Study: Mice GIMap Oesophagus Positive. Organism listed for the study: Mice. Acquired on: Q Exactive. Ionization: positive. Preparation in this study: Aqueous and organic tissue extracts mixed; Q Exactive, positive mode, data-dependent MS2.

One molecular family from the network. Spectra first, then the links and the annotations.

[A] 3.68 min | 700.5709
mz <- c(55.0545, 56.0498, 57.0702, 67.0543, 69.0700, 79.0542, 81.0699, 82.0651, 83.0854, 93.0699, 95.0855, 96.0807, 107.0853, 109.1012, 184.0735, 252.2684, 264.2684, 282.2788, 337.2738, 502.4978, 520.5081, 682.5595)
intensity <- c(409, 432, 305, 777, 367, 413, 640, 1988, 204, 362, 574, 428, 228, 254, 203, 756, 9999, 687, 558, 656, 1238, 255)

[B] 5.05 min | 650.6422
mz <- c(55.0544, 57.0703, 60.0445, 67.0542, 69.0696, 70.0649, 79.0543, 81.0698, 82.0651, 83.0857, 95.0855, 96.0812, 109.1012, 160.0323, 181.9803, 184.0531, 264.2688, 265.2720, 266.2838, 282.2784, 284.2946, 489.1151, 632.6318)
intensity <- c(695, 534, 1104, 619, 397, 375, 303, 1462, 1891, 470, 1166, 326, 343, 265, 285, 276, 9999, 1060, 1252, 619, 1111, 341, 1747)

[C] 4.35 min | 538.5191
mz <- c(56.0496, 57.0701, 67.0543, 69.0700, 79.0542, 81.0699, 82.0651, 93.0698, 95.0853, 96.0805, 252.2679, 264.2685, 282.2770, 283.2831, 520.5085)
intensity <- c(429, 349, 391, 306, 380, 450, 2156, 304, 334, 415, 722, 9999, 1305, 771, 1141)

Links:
C to A: +162.0518, +C6H10O5
C to B: +112.1231, +C8H16

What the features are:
C: Cer 18:1;O2/16:0, C34H67NO3, [M+H]+ (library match).
A: Level 3: HexCer 18:1;O2/16:0 | C40H77NO8 | [M+H]+. Double-bond positions are not determined.
B: ceramide; Cer 18:1;O2/24:0; C42H83NO3; [M+H]+. Double-bond positions are not determined.
